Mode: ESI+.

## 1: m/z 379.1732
79.0547; 21 [C6H7+]
93.0698; 22 [C7H9+]
121.1008; 96 [C9H13+]
122.1064; 10
159.1158; 9
237.1489; 26 [C14H21O3+ (loss of C4H7NaO4)]
241.1420; 13
259.1317; 9
301.1649; 55 [C15H25O6+ (loss of C3H3NaO)]
302.1625; 11
319.1527; 30 [C16H24NaO5+ (loss of C2H4O2)]
321.1722; 9
361.2836; 12
379.1720; 100 [C18H28NaO7+ precursor]
Likely formula C18H28O7 ([M+Na]+, ion C18H28NaO7+). Class: Carboxylic acids and derivatives. Confidence 0.96. RT 4.6 min.

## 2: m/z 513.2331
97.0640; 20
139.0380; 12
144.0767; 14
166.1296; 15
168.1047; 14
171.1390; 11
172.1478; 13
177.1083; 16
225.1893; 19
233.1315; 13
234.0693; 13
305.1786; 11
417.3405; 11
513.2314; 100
Unassigned. RT 4.6 min.

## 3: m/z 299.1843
95.0848; 25 [C7H11+]
105.0706; 21 [C8H9+ (loss of C8H18O5)]
109.1026; 9
119.0854; 24 [C9H11+ (loss of C7H16O5)]
121.1003; 92 [C9H13+ (loss of C7H14O5)]
125.0951; 38 [C8H13O+ (loss of C8H14O4)]
133.0954; 12
161.1334; 100 [C12H17+ (loss of C4H10O5)]
162.1337; 18
179.1455; 21
237.1506; 9
239.1621; 33
255.1621; 9
297.1658; 11
Composition C16H27O5+; not identified further. Confidence 0.97. RT 4.7 min.
Ranked candidates for C16H26O5 [M+H]+: Artemether, COC1OC2OC3(C)CCC4C(C)CCC(C1C)C24OO3 (35%) | COC1OC(OC(C)=O)C23OCCC2C(C)CCC3C1C (17%) | CC(=O)OCCCC(=O)C1(C)CC(OC(C)=O)CC1(C)C (13%) | not listed (35%)

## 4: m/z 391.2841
147.1159; 10 [C11H15+]
161.1327; 10 [C12H17+]
201.1629; 8 [C15H21+ (loss of C9H18O4)]
215.1786; 10 [C16H23+ (loss of C8H16O4)]
309.2574; 20 [C23H33+ (loss of CH6O4)]
327.2683; 41 [C23H35O+ (loss of CH2O2 + H2O)]
328.2727; 6
337.2518; 17 [C24H33O+ (loss of 3 H2O)]
355.2625; 69 [C24H35O2+ (loss of 2 H2O)]
356.2663; 16
373.2735; 100 [C24H37O3+ (loss of H2O)]
374.2769; 22
389.2420; 7
391.2847; 30 [C24H39O4+ precursor]
[M+H]+ of C24H38O4. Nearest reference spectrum 12-Ketolithocholic acid, CC(CCC(=O)O)C1CCC2C3CCC4CC(O)CCC4(C)C3CC(=O)C12C; the fit is partial, so an isomer is as likely. Compound class: Lipids and lipid-like molecules > Steroids and steroid derivatives. RT 4.9 min.

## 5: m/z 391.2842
145.1011; 23 [C11H13+]
149.1317; 9 [C11H17+]
199.1479; 9 [C15H19+ (loss of C9H20O4)]
201.1632; 6 [C15H21+ (loss of C9H18O4)]
213.1644; 7 [C16H21+ (loss of C8H18O4)]
215.1786; 9 [C16H23+ (loss of C8H16O4)]
309.2570; 69 [C23H33+ (loss of CH6O4)]
310.2604; 17
337.2539; 21 [C24H33O+ (loss of 3 H2O)]
355.2634; 93 [C24H35O2+ (loss of 2 H2O)]
356.2671; 20
373.2739; 100 [C24H37O3+ (loss of H2O)]
374.2764; 23
391.2847; 25 [C24H39O4+ precursor]
Tentative: 12-Ketolithocholic acid (C24H38O4, [M+H]+), CC(CCC(=O)O)C1CCC2C3CCC4CC(O)CCC4(C)C3CC(=O)C12C, or a close isomer. Compound class: Lipids and lipid-like molecules > Steroids and steroid derivatives. RT 5.1 min.

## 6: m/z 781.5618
145.0996; 4
171.1374; 31 [C10H19O2+]
215.1793; 4 [C16H23+]
309.2571; 49 [C23H33+]
310.2609; 10
337.2507; 14 [C24H33O+]
355.2624; 56 [C24H35O2+]
356.2658; 13
373.2731; 61 [C24H37O3+]
374.2760; 14
391.2827; 100 [C24H39O4+]
392.2878; 26
778.5197; 14
779.5210; 8
Composition C48H77O8+; not identified further. Class: Steroids and steroid derivatives. Confidence 1.00. RT 5.1 min.

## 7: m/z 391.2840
145.1012; 18 [C11H13+]
149.1326; 7 [C11H17+]
199.1488; 8 [C15H19+ (loss of C9H20O4)]
201.1635; 7 [C15H21+ (loss of C9H18O4)]
213.1635; 7 [C16H21+ (loss of C8H18O4)]
215.1786; 10 [C16H23+ (loss of C8H16O4)]
309.2570; 66 [C23H33+ (loss of CH6O4)]
310.2613; 15
337.2524; 23 [C24H33O+ (loss of 3 H2O)]
355.2627; 88 [C24H35O2+ (loss of 2 H2O)]
356.2666; 21
373.2736; 100 [C24H37O3+ (loss of H2O)]
374.2771; 23
391.2838; 24 [C24H39O4+ precursor]
C24H38O4, seen as [M+H]+. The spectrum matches 12-Ketolithocholic acid, CC(CCC(=O)O)C1CCC2C3CCC4CC(O)CCC4(C)C3CC(=O)C12C (MSI level 2). Compound class: Lipids and lipid-like molecules > Steroids and steroid derivatives. RT 5.1 min.

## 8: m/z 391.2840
145.1010; 20 [C11H13+]
199.1482; 10 [C15H19+ (loss of C9H20O4)]
201.1646; 6 [C15H21+ (loss of C9H18O4)]
213.1640; 8 [C16H21+ (loss of C8H18O4)]
215.1787; 11 [C16H23+ (loss of C8H16O4)]
309.2576; 65 [C23H33+ (loss of CH6O4)]
310.2597; 12
337.2523; 23 [C24H33O+ (loss of 3 H2O)]
338.2570; 6
355.2627; 93 [C24H35O2+ (loss of 2 H2O)]
356.2655; 22
373.2730; 100 [C24H37O3+ (loss of H2O)]
374.2762; 24
391.2831; 21 [C24H39O4+ precursor]
Neutral formula C24H38O4 ([M+H]+); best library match 12-Ketolithocholic acid, SMILES CC(CCC(=O)O)C1CCC2C3CCC4CC(O)CCC4(C)C3CC(=O)C12C. No standard was run, so an isomer is possible. Class: Lipids and lipid-like molecules > Steroids and steroid derivatives. RT 5.1 min.

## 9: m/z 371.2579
133.1024; 25
145.1005; 26 [C11H13+]
147.1168; 56 [C11H15+]
165.1278; 16 [C11H17O+]
197.1342; 17
225.1641; 16 [C17H21+ (loss of C7H14O3)]
255.2124; 18 [C19H27+ (loss of C5H8O3)]
297.2388; 15
307.2451; 23
325.2540; 99 [C23H33O+ (loss of CH2O2)]
326.2595; 21
335.2397; 20
353.2491; 44 [C24H33O2+ (loss of H2O)]
371.2589; 100 [C24H35O3+ precursor]
Composition C24H35O3+; not identified further. Confidence 1.00. RT 5.1 min.

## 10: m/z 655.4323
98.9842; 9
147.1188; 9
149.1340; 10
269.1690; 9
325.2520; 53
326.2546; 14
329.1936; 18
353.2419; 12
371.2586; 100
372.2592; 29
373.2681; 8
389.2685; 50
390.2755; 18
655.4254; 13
No confident match or formula. RT 5.1 min.

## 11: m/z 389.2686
145.1004; 7 [C11H13+]
147.1166; 15 [C11H15+]
149.1308; 5
199.1472; 7 [C15H19+ (loss of C9H18O4)]
213.1644; 5 [C16H21+ (loss of C8H16O4)]
307.2415; 8 [C23H31+ (loss of CH6O4)]
325.2522; 43 [C23H33O+ (loss of CH2O2 + H2O)]
326.2545; 11
335.2391; 7 [C24H31O+ (loss of 3 H2O)]
353.2468; 16 [C24H33O2+ (loss of 2 H2O)]
354.2532; 5
371.2578; 100 [C24H35O3+ (loss of H2O)]
372.2597; 25
389.2682; 8 [C24H37O4+ precursor]
Composition C24H37O4+; not identified further. Class: Steroids and steroid derivatives. Confidence 1.00. RT 5.1 min.

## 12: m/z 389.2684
145.1017; 7 [C11H13+]
147.1170; 16 [C11H15+]
149.1311; 8
185.1336; 5 [C14H17+]
199.1490; 7 [C15H19+ (loss of C9H18O4)]
211.1503; 5
307.2452; 5
325.2524; 40 [C23H33O+ (loss of CH2O2 + H2O)]
326.2540; 10
335.2354; 8 [C24H31O+ (loss of 3 H2O)]
353.2473; 25 [C24H33O2+ (loss of 2 H2O)]
371.2576; 100 [C24H35O3+ (loss of H2O)]
372.2621; 23
389.2692; 9 [C24H37O4+ precursor]
Composition C24H37O4+; not identified further. Class: Steroids and steroid derivatives. Confidence 1.00. RT 5.1 min.

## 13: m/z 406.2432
83.0874; 5
93.0682; 5
94.0718; 4
105.0698; 6 [C8H9+]
107.0869; 17
121.1015; 4 [C9H13+]
125.0975; 5
149.1332; 100 [C11H17+]
150.1339; 15
209.1468; 5
267.1957; 8 [C16H27O3+ (loss of C3H9NO5)]
269.1743; 11 [C15H25O4+ (loss of C4H11NO4)]
329.1958; 40 [C17H29O6+ (loss of C2H7NO2)]
330.1979; 7
Likely formula C19H32O8 ([M+NH4]+, ion C19H36NO8+). Class: Carboxylic acids and derivatives. Confidence 0.95. RT 5.2 min.

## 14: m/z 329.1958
79.0545; 4
81.0694; 3
83.0863; 2
93.0694; 12 [C7H9+]
95.0851; 2
105.0706; 2
107.0856; 23 [C8H11+]
121.1008; 7 [C9H13+]
149.1321; 100 [C11H17+ (loss of C6H12O6)]
150.1363; 14
167.1422; 3
189.1607; 2
269.1778; 2
329.1966; 4 [C17H29O6+ precursor]
Likely formula C17H28O6 ([M+H]+, ion C17H29O6+). Class: Carboxylic acids and derivatives. Confidence 0.90. RT 5.2 min.

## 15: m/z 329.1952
79.0551; 7 [C6H7+]
81.0703; 3
93.0697; 13 [C7H9+]
95.0853; 3
105.0442; 1
107.0847; 17 [C8H11+]
121.1015; 7 [C9H13+]
149.1320; 100 [C11H17+ (loss of C6H12O6)]
150.1348; 12
167.1402; 2
189.1623; 1
209.1522; 2
269.1749; 3
329.1965; 5 [C17H29O6+ precursor]
Likely formula C17H28O6 ([M+H]+, ion C17H29O6+). Class: Carboxylic acids and derivatives. Confidence 0.90. RT 5.2 min.

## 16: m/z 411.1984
93.0724; 5
107.0843; 5
121.1007; 3 [C9H13+]
134.8777; 1
149.1325; 27 [C11H17+]
150.1360; 4
291.1555; 6 [C15H24NaO4+ (loss of C4H8O4)]
292.1683; 1
349.2076; 2
351.1786; 18 [C17H28NaO6+ (loss of C2H4O2)]
352.1779; 2
405.1693; 2
409.2185; 6
411.1984; 100 [C19H32NaO8+ precursor]
Likely formula C19H32O8 ([M+Na]+, ion C19H32NaO8+). Class: Carboxylic acids and derivatives. Confidence 0.96. RT 5.2 min.

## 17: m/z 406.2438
91.0552; 5 [C7H7+]
93.0705; 4
96.0882; 3
107.0856; 9 [C8H11+]
121.1002; 9 [C9H13+]
149.1329; 100 [C11H17+]
150.1373; 10
187.1121; 3
267.2000; 9
269.0833; 3
269.1734; 4
329.1950; 30 [C17H29O6+ (loss of C2H7NO2)]
330.1927; 8 [C16H28NO6+ (loss of C3H8O2)]
349.1972; 3
Likely formula C19H32O8 ([M+NH4]+, ion C19H36NO8+). Class: Carboxylic acids and derivatives. Confidence 0.96. RT 5.2 min.

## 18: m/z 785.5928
199.1308; 9
275.2031; 7
321.2573; 8 [C24H33+]
337.2494; 10
355.2614; 27 [C24H35O2+]
356.2670; 10
357.2788; 100 [C24H37O2+]
358.2849; 22
373.2754; 16 [C24H37O3+]
375.2923; 24
376.2966; 8
603.2754; 11
723.3201; 14
783.3403; 29
Composition C48H81O8+; not identified further. Class: Steroids and steroid derivatives. Confidence 0.99. RT 5.4 min.

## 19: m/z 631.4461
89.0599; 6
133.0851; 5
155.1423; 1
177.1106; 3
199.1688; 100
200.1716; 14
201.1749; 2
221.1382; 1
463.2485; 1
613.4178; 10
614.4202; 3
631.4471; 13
No confident match or formula. RT 5.6 min.

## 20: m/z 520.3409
99.0808; 2
104.1074; 17 [C5H14NO+]
124.9996; 4 [C2H6O4P+]
157.1266; 2
175.1305; 2
184.0734; 60 [C5H15NO4P+]
185.0743; 5
199.1694; 5 [C12H23O2+]
277.2149; 2
502.3280; 5 [C26H49NO6P+ (loss of H2O)]
503.3393; 3
517.2997; 32
518.3047; 16
520.3387; 100 [C26H51NO7P+ precursor]
lysophosphatidylcholine; LPC 18:2; C26H50NO7P; [M+H]+. Double-bond position and branching are not determined. RT 5.7 min.

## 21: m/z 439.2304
79.0546; 1 [C6H7+]
95.0823; 2
107.0855; 2 [C8H11+]
121.1013; 3 [C9H13+]
135.1140; 2
177.1622; 5
259.1665; 2 [C15H24NaO2+ (loss of C6H12O6)]
319.1845; 7
320.1894; 2
377.2314; 2 [C20H34NaO5+ (loss of CH2O3)]
379.2077; 16 [C19H32NaO6+ (loss of C2H4O2)]
380.2149; 3
437.2488; 6
439.2302; 100 [C21H36NaO8+ precursor]
Likely formula C21H36O8 ([M+Na]+, ion C21H36NaO8+). Class: Carboxylic acids and derivatives. Confidence 0.98. RT 5.7 min.

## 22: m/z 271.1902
81.0703; 19 [C6H9+ (loss of C9H18O4)]
82.0758; 4
83.0863; 7 [C6H11+ (loss of C9H16O4)]
95.0853; 97 [C7H11+ (loss of C8H16O4)]
95.9243; 4
96.0874; 7
109.1010; 30 [C8H13+ (loss of C7H14O4)]
123.1173; 4 [C9H15+ (loss of C6H12O4)]
126.0629; 4
151.1472; 100 [C11H19+ (loss of C4H8O4)]
152.1527; 5
169.1634; 8
211.1621; 16
271.1875; 7 [C15H27O4+ precursor]
Likely formula C15H26O4 ([M+H]+, ion C15H27O4+). Confidence 0.91. RT 5.8 min.
Ranked candidates for C15H26O4 [M+H]+: [(Z)-2-acetyloxyundec-5-enyl] acetate, CCCCCC=CCCC(COC(C)=O)OC(C)=O (8%) | CC(=O)OCCC1C(C)(C)CCCC1(C)OC(C)=O (4%) | CCCCCC=CCC(CCOC(C)=O)OC(C)=O (in silico) (3%) | not listed (85%)

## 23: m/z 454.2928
81.0716; 2
85.1029; 3
155.0115; 4
216.0614; 3
282.2820; 8
313.2724; 100 [C19H37O3+ (loss of C2H8NO4P)]
314.2769; 16
315.2836; 4
339.1361; 3
393.2408; 6 [C19H38O6P+ (loss of C2H7NO)]
436.2790; 24
451.2255; 3
452.2318; 6
454.2939; 60 [C21H45NO7P+ precursor]
[M+H]+ of LPE 16:0, C21H44NO7P (rule-based lipid annotation). RT 5.8 min.

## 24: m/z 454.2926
89.0604; 5 [C4H9O2+]
177.1128; 6
216.0610; 5
239.2376; 6 [C16H31O+]
282.2830; 7
313.2730; 100 [C19H37O3+ (loss of C2H8NO4P)]
314.2773; 20
373.2086; 8
393.2413; 7 [C19H38O6P+ (loss of C2H7NO)]
436.2822; 12 [C21H43NO6P+ (loss of H2O)]
437.2840; 7
451.2291; 18
452.2259; 9
454.2893; 71 [C21H45NO7P+ precursor]
Fragments are those of a lysophosphatidylethanolamine. Mass fits LPE 16:0, C21H44NO7P, as [M+H]+. Branching and the place of the chain on the backbone are not determined. RT 5.8 min.

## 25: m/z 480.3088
107.0814; 7
109.1023; 10
173.1587; 9
177.1121; 8
177.1638; 6 [C13H21+]
213.1880; 12
277.0063; 11
308.2915; 11
339.2907; 100 [C21H39O3+ (loss of C2H8NO4P)]
340.2932; 31
357.2208; 9
419.2556; 10 [C21H40O6P+ (loss of C2H7NO)]
462.2992; 19 [C23H45NO6P+ (loss of H2O)]
480.3084; 56 [C23H47NO7P+ precursor]
Fragments are those of a lysophosphatidylethanolamine. Mass fits LPE 18:1, C23H46NO7P, as [M+H]+. Double-bond position and branching are not determined. RT 5.9 min.

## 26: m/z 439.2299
93.0713; 4
107.0839; 7
121.1009; 4 [C9H13+]
135.1173; 9 [C10H15+]
177.1646; 21 [C13H21+]
178.1657; 7
199.1710; 3
203.1777; 3
317.2142; 3
319.1895; 8
377.2248; 3
379.2079; 19 [C19H32NaO6+ (loss of C2H4O2)]
437.2544; 12
439.2301; 100 [C21H36NaO8+ precursor]
Likely formula C21H36O8 ([M+Na]+, ion C21H36NaO8+). Class: Carboxylic acids and derivatives. Confidence 0.94. RT 5.9 min.

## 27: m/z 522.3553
81.0702; 4
89.0602; 4
104.1073; 23 [C5H14NO+]
125.0014; 10
133.1030; 5
177.1103; 6
184.0724; 99 [C5H15NO4P+]
203.1775; 8
343.2278; 11
403.2436; 15
463.2633; 9
464.2689; 6
465.2568; 4
522.3549; 100 [C26H53NO7P+ precursor]
Level 3: LPC 18:1 | C26H52NO7P | [M+H]+. RT 6.0 min.

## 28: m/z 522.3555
104.1071; 27 [C5H14NO+]
124.9997; 10 [C2H6O4P+]
147.1165; 6 [C11H15+]
161.1292; 6
184.0721; 81 [C9H12O4+•]
185.0771; 8
203.1784; 23 [C15H23+]
227.2042; 9
403.2436; 10
405.2214; 11
443.2589; 9
463.2660; 16
504.3501; 6
522.3560; 100 [C26H53NO7P+ precursor]
[M+H]+ of LPC 18:1, C26H52NO7P (rule-based lipid annotation). RT 6.0 min.

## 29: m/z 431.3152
147.1164; 7 [C11H15+]
157.1016; 6 [C12H13+]
159.1171; 7 [C12H15+]
173.1325; 5 [C13H17+]
175.1117; 5 [C12H15O+]
211.1450; 5
253.1937; 30 [C19H25+ (loss of C8H18O4)]
254.1989; 7
271.2044; 82 [C19H27O+ (loss of C8H16O3)]
272.2083; 19
355.2551; 4
413.3032; 47 [C27H41O3+ (loss of H2O)]
414.3070; 10
431.3150; 100 [C27H43O4+ precursor]
Likely formula C27H42O4 ([M+H]+, ion C27H43O4+). Class: Steroids and steroid derivatives. Confidence 0.96. RT 6.0 min.

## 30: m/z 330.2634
76.0401; 100 [C2H6NO2+]
77.0450; 17
97.0671; 8
97.1017; 14 [C7H13+]
109.0987; 10
121.1017; 12 [C9H13+]
135.1171; 17 [C10H15+ (loss of C8H21NO4)]
219.2078; 16
237.2199; 8 [C16H29O+ (loss of C2H7NO3)]
238.2227; 27
266.2437; 9
312.2526; 94 [C18H34NO3+ (loss of H2O)]
313.2542; 19
330.2623; 65 [C18H36NO4+ precursor]
C18H35NO4, [M+H]+: 3-hydroxyhexadecanoyl glycine or an isomer (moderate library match). CCCCCCCCCCCCCC(O)CC(=O)NCC(=O)O Branching and double-bond position are not determined by this spectrum. Class: Carboxylic acids and derivatives. RT 6.0 min.

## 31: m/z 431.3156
133.1025; 16
135.1158; 11
147.1170; 26 [C11H15+]
157.1043; 19
171.1166; 13 [C13H15+]
253.1955; 45 [C19H25+ (loss of C8H18O4)]
254.1952; 13
255.2109; 19 [C19H27+ (loss of C8H16O4)]
271.2057; 83 [C19H27O+ (loss of C8H16O3)]
272.2086; 20
413.3076; 63 [C27H41O3+ (loss of H2O)]
414.3032; 16
415.3180; 17
431.3161; 100 [C27H43O4+ precursor]
Likely formula C27H42O4 ([M+H]+, ion C27H43O4+). Class: Steroids and steroid derivatives. Confidence 0.91. RT 6.1 min.

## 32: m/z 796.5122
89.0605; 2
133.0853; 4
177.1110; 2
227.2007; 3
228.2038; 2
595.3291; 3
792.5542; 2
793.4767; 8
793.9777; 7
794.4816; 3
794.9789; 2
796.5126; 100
Not annotated. RT 6.2 min.

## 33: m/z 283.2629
81.0700; 32 [C6H9+]
85.1013; 41 [C6H13+ (loss of C12H22O2)]
95.0858; 41 [C7H11+ (loss of C11H24O2)]
97.1016; 40 [C7H13+ (loss of C11H22O2)]
121.1017; 34 [C9H13+ (loss of C9H22O2)]
135.1172; 49 [C10H15+ (loss of C8H20O2)]
139.1116; 31 [C9H15O+ (loss of C9H20O)]
149.1324; 50 [C11H17+ (loss of C7H18O2)]
163.1477; 30
167.1435; 30 [C11H19O+ (loss of C7H16O)]
177.1636; 31
247.2420; 90 [C18H31+ (loss of 2 H2O)]
248.2454; 33
265.2530; 100 [C18H33O+ (loss of H2O)]
Composition C18H35O2+; not identified further. Confidence 1.00. RT 6.4 min.

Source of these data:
Organism or sample type: Homo sapiens
Mass spectrometer: maXis impact HD
Method: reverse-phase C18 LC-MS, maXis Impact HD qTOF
Extract: 90% ethanol-water
Material: stool (fecal swab)
Dataset: American Gut Phase 1 - Metabolomics
